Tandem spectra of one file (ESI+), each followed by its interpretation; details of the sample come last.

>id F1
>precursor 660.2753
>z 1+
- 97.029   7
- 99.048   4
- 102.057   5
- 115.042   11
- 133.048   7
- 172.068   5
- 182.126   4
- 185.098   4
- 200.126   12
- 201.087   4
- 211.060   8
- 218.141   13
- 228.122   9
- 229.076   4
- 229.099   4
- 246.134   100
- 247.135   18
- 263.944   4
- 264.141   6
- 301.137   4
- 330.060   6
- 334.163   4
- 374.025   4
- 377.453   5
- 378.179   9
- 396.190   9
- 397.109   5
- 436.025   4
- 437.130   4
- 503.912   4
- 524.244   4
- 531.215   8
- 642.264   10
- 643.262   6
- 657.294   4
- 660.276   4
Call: Formula C31H36F3N7O6 ([M+H]+), rings plus double bonds: 16. No structure assigned. Eluted at 61 s.
Peak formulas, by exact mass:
436.025 = C15H5F3N7O6+
642.264 = C31H35F3N7O5+
660.276 = C31H37F3N7O6+ (precursor)

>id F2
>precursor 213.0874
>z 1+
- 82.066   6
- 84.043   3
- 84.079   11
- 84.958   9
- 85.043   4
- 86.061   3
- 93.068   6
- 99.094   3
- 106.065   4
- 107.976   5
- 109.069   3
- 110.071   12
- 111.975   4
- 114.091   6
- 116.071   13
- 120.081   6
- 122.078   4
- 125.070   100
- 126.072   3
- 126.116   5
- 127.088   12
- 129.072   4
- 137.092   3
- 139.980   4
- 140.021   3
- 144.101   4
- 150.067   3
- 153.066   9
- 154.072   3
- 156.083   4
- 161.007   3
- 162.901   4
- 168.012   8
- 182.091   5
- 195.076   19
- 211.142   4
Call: Ion formula C9H13N2O4+; adduct and structure open. (p = 0.91). Eluted at 63 s.
Peak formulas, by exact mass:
82.066 = C5H8N+
114.091 = C6H12NO+
116.071 = C5H10NO2+
120.081 = C8H10N+
125.070 = C6H9N2O+
153.066 = C7H9N2O2+
195.076 = C9H11N2O3+

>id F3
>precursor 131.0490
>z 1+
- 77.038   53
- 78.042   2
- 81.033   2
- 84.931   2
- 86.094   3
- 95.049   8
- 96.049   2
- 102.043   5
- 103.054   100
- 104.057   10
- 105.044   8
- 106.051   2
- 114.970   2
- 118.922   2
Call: Ion formula C9H7O+; adduct and structure open. (p = 1.00). Eluted at 68 s.
Peak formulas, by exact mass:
77.038 = C6H5+
103.054 = C8H7+

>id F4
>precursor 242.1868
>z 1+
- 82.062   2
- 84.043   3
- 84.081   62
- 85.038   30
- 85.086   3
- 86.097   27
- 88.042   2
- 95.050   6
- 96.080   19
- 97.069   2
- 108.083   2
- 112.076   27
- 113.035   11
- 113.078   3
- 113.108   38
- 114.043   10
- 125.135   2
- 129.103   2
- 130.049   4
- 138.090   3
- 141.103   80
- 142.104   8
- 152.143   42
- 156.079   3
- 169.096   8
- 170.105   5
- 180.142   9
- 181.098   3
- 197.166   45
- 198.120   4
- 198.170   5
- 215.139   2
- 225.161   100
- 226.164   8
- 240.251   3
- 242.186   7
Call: Ion C12H24N3O2+, likely [M+H]+ of C12H23N3O2; structure open. (p = 0.72). Eluted at 83 s.
Ranked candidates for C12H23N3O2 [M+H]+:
3-(4-aminobutyl)-6-(2-methylpropyl)piperazine-2,5-dione, CC(C)CC1NC(=O)C(CCCCN)NC1=O, p=0.40
3-(4-aminobutyl)-6-[(2S)-butan-2-yl]piperazine-2,5-dione, CCC(C)C1NC(=O)C(CCCCN)NC1=O (in silico), p=0.10
not listed, p=0.50
Peak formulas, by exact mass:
84.081 = C5H10N+
86.097 = C5H12N+
96.080 = C6H10N+
112.076 = C6H10NO+
113.035 = C4H5N2O2+
141.103 = C7H13N2O+
152.143 = C10H18N+
169.096 = C8H13N2O2+
197.166 = C11H21N2O+
225.161 = C12H21N2O2+
242.186 = C12H24N3O2+ (precursor)

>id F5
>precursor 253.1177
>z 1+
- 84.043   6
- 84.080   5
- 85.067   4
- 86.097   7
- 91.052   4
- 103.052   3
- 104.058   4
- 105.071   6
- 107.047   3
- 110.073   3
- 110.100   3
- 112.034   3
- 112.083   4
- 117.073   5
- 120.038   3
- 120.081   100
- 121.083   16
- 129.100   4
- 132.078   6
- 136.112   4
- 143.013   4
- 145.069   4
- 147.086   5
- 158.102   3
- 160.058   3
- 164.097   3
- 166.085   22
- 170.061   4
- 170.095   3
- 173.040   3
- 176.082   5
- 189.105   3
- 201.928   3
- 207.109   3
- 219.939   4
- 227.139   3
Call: Ion C12H17N2O4+, likely [M+H]+ of C12H16N2O4; structure open. Likely class: Carboxylic acids and derivatives. (p = 0.92). Eluted at 103 s.
Ranked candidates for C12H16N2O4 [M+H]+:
Ser-phe, NC(CO)C(=O)NC(Cc1ccccc1)C(=O)O, p=0.10
not listed, p=0.90
Peak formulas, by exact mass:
84.080 = C5H10N+
86.097 = C5H12N+
120.081 = C8H10N+

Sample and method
Organism or sample type: Gardnerella vaginalis
MS platform: maXis
Preparation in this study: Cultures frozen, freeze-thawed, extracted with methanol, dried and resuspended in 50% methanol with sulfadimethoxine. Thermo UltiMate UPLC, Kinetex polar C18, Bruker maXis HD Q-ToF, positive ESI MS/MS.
Extract: methanol
Method: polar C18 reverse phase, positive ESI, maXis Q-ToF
Strain: Gardnerella vaginalis JCP7275
Material: bacterial culture
Medium: fecal culture medium with bile salts
Time: 72 h anaerobic incubation
Title: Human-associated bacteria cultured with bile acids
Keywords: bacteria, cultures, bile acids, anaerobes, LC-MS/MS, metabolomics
